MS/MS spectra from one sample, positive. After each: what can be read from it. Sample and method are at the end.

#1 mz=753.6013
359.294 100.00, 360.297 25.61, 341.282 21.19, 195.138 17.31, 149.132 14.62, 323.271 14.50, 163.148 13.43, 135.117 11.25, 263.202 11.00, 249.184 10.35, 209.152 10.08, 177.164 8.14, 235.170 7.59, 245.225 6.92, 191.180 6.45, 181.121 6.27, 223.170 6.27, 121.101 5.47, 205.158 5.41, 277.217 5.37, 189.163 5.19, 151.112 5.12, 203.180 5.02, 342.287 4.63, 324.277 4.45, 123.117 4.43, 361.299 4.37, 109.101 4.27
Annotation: Ion formula C48H81O6+; adduct and structure open. Confidence 1.00. Observed at 4.2 min.
Peaks:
- 359.294: C24H39O2+
- 341.282: C24H37O+
- 323.271: C24H35+
- 249.184: C16H25O2+
- 245.225: C18H29+
- 209.152: C13H21O2+
- 205.158: C14H21O+
- 195.138: C12H19O2+
- 189.163: C14H21+
- 181.121: C11H17O2+
- 177.164: C13H21+
- 163.148: C12H19+
- 151.112: C10H15O+
- 149.132: C11H17+
- 123.117: C9H15+
- 121.101: C9H13+
- 109.101: C8H13+

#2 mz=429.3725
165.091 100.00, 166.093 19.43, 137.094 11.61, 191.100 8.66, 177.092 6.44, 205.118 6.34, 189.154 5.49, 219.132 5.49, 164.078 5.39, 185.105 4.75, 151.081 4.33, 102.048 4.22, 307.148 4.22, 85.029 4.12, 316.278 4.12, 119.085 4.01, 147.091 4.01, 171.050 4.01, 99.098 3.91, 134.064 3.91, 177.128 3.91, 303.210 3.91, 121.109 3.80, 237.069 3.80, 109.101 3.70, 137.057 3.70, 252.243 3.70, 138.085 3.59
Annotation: Ion formula C29H49O2+; adduct and structure open. Confidence 0.98. Observed at 4.6 min.
Peaks:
- 165.091: C10H13O2+
- 119.085: C9H11+

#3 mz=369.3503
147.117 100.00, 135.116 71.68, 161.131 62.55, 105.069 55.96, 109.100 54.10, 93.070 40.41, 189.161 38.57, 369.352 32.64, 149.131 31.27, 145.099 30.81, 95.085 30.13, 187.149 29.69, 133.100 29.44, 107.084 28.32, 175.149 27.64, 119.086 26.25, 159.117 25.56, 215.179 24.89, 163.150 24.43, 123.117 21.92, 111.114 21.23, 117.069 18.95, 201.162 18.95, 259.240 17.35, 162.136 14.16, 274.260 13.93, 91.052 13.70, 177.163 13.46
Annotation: Ion formula C27H45+; adduct and structure open. Confidence 0.98. Observed at 6.4 min.
Peaks:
- 369.352: precursor
- 259.240: C19H31+
- 215.179: C16H23+
- 201.162: C15H21+
- 177.163: C13H21+
- 161.131: C12H17+
- 159.117: C12H15+
- 149.131: C11H17+
- 147.117: C11H15+
- 135.116: C10H15+
- 133.100: C10H13+
- 123.117: C9H15+
- 119.086: C9H11+
- 117.069: C9H9+
- 105.069: C8H9+
- 95.085: C7H11+
- 93.070: C7H9+

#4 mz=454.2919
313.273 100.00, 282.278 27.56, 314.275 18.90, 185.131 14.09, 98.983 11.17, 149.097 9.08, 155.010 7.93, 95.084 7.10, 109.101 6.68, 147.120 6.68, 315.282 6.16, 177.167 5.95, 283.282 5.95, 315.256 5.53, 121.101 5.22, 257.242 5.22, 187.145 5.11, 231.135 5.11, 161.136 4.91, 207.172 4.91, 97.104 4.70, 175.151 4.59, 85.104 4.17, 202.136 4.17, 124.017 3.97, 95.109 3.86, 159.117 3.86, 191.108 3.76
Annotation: Level 3: LPE 16:0 | C21H44NO7P | [M+H]+. Observed at 3.6 min.
Peaks:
- 313.273: C19H37O3+
- 282.278: C18H36NO+
- 185.131: C14H17+
- 155.010: C3H8O5P+
- 121.101: C9H13+
- 109.101: C8H13+

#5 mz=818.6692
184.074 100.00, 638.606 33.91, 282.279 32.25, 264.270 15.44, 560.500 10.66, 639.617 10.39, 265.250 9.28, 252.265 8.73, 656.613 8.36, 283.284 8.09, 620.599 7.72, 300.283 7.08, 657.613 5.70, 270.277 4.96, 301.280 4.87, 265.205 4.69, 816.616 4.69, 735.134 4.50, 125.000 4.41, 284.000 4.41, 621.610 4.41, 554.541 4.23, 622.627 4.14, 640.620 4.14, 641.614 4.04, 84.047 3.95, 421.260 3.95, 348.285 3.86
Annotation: No confident match or formula. Observed at 5.1 min.

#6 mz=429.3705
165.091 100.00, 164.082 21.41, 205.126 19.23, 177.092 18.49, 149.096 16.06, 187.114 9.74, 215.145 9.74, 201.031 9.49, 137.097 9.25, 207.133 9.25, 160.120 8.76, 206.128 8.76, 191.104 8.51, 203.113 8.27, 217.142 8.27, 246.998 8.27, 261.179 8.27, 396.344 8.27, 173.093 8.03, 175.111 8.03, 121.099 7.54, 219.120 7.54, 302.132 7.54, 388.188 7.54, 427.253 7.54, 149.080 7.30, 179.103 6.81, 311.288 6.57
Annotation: Ion formula C29H49O2+; adduct and structure open. Confidence 0.95. Observed at 7.0 min.
Peaks:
- 175.111: C12H15O+
- 165.091: C10H13O2+
- 164.082: C10H12O2+•
- 149.096: C10H13O+

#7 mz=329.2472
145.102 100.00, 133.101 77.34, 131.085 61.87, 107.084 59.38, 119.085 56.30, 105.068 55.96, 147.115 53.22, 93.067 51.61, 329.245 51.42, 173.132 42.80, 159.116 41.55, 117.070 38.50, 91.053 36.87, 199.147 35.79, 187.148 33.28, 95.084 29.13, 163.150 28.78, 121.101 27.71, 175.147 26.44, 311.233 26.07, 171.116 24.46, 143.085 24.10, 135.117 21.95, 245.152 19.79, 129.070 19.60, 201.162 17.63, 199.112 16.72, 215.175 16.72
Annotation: Ion formula C22H33O2+; adduct and structure open. Confidence 1.00. Observed at 5.4 min.
Peaks:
- 329.245: precursor
- 245.152: C16H21O2+ (loss of C6H12)
- 201.162: C15H21+
- 199.147: C15H19+
- 187.148: C14H19+
- 175.147: C13H19+
- 173.132: C13H17+
- 171.116: C13H15+
- 159.116: C12H15+
- 147.115: C11H15+
- 145.102: C11H13+
- 143.085: C11H11+
- 133.101: C10H13+
- 131.085: C10H11+
- 129.070: C10H9+
- 121.101: C9H13+
- 119.085: C9H11+
- 117.070: C9H9+
- 95.084: C7H11+
- 91.053: C7H7+

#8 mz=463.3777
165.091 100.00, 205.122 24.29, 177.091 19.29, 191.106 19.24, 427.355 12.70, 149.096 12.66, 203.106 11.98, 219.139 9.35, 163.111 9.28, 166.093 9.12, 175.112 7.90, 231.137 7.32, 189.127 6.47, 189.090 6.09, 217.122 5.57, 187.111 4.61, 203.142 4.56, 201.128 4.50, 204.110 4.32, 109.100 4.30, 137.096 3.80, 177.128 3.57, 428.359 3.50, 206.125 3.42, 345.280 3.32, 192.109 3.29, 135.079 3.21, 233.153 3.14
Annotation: C29H51O4+; most likely C29H50O4 as [M+H]+. No structure assigned. Confidence 0.97. Observed at 5.8 min.
Peaks:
- 427.355: C29H47O2+ (loss of 2 H2O)
- 231.137: C15H19O2+
- 217.122: C14H17O2+
- 205.122: C13H17O2+
- 203.142: C14H19O+
- 203.106: C13H15O2+
- 191.106: C12H15O2+
- 189.127: C13H17O+
- 189.090: C12H13O2+
- 187.111: C13H15O+
- 177.091: C11H13O2+
- 175.112: C12H15O+
- 165.091: C10H13O2+
- 163.111: C11H15O+
- 149.096: C10H13O+
- 109.100: C8H13+
Ranked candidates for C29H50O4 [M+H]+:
- Cc1c(C)c2c(c(C)c1O)CCC(C)(CCCC(C)CCCC(C)(O)CCCC(C)(C)O)O2 (0.22)
- Cc1c(C)c2c(c(C)c1O)CCC(C)(CCCC(C)CC(O)CC(C)CCCC(C)(C)O)O2 (0.05)
- CC1=C(C)C(=O)C(CCC(C)(O)CCCC(C)CCCC(C)CCCC(C)CO)=C(C)C1=O (0.04)
- not listed (0.69)

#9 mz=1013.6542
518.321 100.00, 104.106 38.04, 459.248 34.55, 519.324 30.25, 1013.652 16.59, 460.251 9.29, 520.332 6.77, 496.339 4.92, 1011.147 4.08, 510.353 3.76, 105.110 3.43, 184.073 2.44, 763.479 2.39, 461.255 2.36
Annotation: Ion formula C48H100N2NaO14P2+; adduct and structure open. Likely class: Glycerophospholipids. Confidence 0.99. Observed at 3.6 min.
Peaks:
- 104.106: C5H14NO+

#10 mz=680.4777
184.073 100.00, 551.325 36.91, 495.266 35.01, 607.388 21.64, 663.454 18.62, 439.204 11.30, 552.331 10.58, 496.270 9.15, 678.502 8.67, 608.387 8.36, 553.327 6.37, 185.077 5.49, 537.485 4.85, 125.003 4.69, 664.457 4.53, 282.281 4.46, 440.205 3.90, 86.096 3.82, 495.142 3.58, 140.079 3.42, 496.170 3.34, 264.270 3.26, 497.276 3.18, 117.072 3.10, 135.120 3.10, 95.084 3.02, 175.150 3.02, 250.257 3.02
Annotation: Ion formula C42H67NO4P+; adduct and structure open. Confidence 0.91. Observed at 7.0 min.
Peaks:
- 663.454: C42H64O4P+ (loss of NH3)
- 608.387: C37H55NO4P+ (loss of C5H12)
- 607.388: C38H56O4P+ (loss of C4H11N)
- 551.325: C34H48O4P+
- 495.266: C30H40O4P+
- 184.073: C5H15NO4P+

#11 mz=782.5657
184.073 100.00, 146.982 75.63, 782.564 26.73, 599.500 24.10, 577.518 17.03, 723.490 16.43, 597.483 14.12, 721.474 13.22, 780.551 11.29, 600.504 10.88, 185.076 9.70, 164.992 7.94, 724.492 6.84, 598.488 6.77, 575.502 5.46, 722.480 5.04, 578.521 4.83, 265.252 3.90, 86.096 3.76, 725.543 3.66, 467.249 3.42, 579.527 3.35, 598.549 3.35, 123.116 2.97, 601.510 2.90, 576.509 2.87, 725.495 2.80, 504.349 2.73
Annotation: Ion formula C42H82NNaO8P+; adduct and structure open. Likely class: Glycerophospholipids. Confidence 0.97. Observed at 5.6 min.
Peaks:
- 782.564: precursor
- 723.490: C39H73NaO8P+ (loss of C3H9N)
- 577.518: C37H69O4+
- 575.502: C37H67O4+
- 164.992: C2H7NaO5P+
- 146.982: C2H5NaO4P+

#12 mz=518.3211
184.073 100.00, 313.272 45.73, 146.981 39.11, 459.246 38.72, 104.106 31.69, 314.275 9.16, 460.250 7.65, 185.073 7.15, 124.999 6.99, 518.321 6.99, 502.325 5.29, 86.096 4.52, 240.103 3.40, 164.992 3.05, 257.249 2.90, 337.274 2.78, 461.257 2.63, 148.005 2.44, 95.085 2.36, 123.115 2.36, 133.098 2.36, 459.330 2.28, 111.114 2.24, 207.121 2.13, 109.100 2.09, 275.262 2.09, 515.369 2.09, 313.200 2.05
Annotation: Ion formula C24H50NNaO7P+; adduct and structure open. Confidence 1.00. Observed at 3.6 min.
Peaks:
- 518.321: precursor
- 459.246: C21H41NaO7P+ (loss of C3H9N)
- 313.272: C19H37O3+
- 146.981: C2H5NaO4P+
- 104.106: C5H14NO+
- 86.096: C5H12N+

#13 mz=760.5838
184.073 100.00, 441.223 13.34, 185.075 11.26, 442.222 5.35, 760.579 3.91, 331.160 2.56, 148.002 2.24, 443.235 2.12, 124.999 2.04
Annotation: phosphatidylcholine; PC 34:1; C42H82NO8P; [M+H]+. Sum composition; the individual chains are not resolved. Observed at 4.1 min.
Peaks:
- 760.579: precursor
- 184.073: C5H15NO4P+

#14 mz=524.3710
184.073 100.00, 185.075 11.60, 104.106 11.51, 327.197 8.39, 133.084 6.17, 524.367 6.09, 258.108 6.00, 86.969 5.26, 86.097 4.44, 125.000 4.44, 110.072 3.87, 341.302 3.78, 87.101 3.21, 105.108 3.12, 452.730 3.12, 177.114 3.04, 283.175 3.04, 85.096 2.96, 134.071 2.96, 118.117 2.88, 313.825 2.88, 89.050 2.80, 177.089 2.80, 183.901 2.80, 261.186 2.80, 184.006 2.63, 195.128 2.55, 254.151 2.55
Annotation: Level 3: LPC 18:0 | C26H54NO7P | [M+H]+. Observed at 4.9 min.
Peaks:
- 524.367: precursor
- 258.108: C8H21NO6P+
- 184.073: C5H15NO4P+
- 125.000: C2H6O4P+
- 104.106: C5H14NO+

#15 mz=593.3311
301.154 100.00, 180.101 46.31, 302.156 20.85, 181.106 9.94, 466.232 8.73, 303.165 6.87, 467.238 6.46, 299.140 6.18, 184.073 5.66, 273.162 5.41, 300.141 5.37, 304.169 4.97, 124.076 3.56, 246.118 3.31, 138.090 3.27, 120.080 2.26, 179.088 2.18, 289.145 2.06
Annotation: C33H45N4O6+; most likely C33H44N4O6 as [M+H]+. No structure assigned. Confidence 0.94. Observed at 4.1 min.
Peaks:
- 466.232: C26H32N3O5+
- 304.169: C21H22NO+
- 303.165: C12H23N4O5+
- 301.154: C17H21N2O3+
- 273.162: C21H21+
- 180.101: C10H14NO2+
Ranked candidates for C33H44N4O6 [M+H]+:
- Urobilinogen, CCC1=C(C)C(Cc2[nH]c(Cc3[nH]c(CC4NC(=O)C(C)=C4CC)c(C)c3CCC(=O)O)c(CCC(=O)O)c2C)NC1=O (0.45)
- not listed (0.55)

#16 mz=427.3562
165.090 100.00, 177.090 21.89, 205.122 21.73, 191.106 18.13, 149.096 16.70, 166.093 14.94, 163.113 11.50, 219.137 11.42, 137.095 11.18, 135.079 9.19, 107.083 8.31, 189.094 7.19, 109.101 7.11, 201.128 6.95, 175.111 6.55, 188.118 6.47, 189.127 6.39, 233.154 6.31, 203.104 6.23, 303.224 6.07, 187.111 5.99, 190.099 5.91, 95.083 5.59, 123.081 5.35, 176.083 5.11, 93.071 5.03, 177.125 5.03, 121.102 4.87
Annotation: Ion formula C29H47O2+; adduct and structure open. Confidence 0.94. Observed at 5.8 min.
Peaks:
- 219.137: C14H19O2+
- 205.122: C13H17O2+
- 191.106: C12H15O2+
- 189.127: C13H17O+
- 187.111: C13H15O+
- 177.090: C11H13O2+
- 175.111: C12H15O+
- 165.090: C10H13O2+
- 149.096: C10H13O+
- 137.095: C9H13O+
- 135.079: C9H11O+
- 121.102: C9H13+
- 109.101: C8H13+
Ranked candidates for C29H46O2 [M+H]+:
- CC(C)=CCCC(C)=CCCC(C)CCCC1(C)CCc2c(C)c(O)c(C)c(C)c2O1 (0.48)
- not listed (0.52)

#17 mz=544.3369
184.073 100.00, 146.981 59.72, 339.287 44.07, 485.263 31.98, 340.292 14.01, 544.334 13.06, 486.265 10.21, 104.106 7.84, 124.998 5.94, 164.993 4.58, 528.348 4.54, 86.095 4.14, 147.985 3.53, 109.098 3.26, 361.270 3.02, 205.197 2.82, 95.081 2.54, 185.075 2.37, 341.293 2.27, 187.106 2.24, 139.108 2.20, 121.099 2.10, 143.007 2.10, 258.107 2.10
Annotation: Ion formula C26H52NNaO7P+; adduct and structure open. Likely class: Glycerophospholipids. Confidence 0.95. Observed at 3.7 min.
Peaks:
- 544.334: precursor
- 485.263: C23H43NaO7P+ (loss of C3H9N)
- 146.981: C2H5NaO4P+
- 104.106: C5H14NO+

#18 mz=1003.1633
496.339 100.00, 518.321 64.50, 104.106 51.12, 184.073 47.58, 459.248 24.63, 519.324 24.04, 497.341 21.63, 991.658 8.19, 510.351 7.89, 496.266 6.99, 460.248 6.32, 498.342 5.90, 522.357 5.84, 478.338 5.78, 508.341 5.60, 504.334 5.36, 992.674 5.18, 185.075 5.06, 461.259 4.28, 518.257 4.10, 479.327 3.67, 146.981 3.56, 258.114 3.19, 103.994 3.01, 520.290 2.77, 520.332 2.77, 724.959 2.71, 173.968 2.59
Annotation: Unknown. Observed at 3.7 min.

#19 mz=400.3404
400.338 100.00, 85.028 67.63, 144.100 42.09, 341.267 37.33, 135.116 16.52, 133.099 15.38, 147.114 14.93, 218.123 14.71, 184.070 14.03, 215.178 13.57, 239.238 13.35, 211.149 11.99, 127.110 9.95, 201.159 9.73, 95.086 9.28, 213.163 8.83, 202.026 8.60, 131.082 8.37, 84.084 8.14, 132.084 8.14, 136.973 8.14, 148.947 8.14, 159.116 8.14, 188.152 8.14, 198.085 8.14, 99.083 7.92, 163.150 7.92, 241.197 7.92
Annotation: acylcarnitine; CAR 16:0; C23H45NO4; [M+H]+. Observed at 4.1 min.
Peaks:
- 400.338: precursor
- 341.267: C20H37O4+ (loss of C3H9N)
- 215.178: C16H23+
- 213.163: C16H21+
- 159.116: C12H15+
- 135.116: C10H15+
- 85.028: C4H5O2+

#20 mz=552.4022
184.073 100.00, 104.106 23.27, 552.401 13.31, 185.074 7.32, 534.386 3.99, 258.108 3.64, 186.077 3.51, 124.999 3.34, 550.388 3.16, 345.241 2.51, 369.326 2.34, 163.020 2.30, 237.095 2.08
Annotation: Fragments are those of a lysophosphatidylcholine. Mass fits LPC 20:0, C28H58NO7P, as [M+H]+. Observed at 4.6 min.
Peaks:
- 552.401: precursor
- 184.073: C5H15NO4P+
- 104.106: C5H14NO+

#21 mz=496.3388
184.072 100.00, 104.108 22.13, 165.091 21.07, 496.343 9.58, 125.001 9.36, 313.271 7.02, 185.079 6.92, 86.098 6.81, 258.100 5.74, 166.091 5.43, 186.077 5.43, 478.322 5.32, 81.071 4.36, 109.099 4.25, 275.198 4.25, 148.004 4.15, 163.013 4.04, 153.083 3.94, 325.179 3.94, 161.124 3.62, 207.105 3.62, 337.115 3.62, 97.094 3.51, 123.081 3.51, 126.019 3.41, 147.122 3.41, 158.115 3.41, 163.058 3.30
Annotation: Lipid: LPC 16:0 (C24H50NO7P, [M+H]+). Observed at 4.5 min.
Peaks:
- 496.343: precursor
- 185.079: C9H13O4+
- 184.072: C5H15NO4P+
- 165.091: C10H13O2+

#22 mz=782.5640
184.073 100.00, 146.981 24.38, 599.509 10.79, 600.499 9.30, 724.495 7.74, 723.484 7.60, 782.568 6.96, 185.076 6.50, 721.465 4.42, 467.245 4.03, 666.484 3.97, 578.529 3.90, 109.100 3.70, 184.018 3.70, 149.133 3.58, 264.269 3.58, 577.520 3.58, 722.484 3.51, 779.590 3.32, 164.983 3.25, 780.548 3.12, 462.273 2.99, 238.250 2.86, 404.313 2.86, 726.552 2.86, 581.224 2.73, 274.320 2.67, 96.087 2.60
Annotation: Ion formula C42H82NNaO8P+; adduct and structure open. Confidence 0.97. Observed at 5.0 min.
Peaks:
- 782.568: precursor
- 146.981: C2H5NaO4P+

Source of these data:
Organism: Mus musculus
Instrument: impact
Material: feces
Genotype: ApoE knockout
Study: ApoE-Knockout Mice Hypoxia Antibiotics
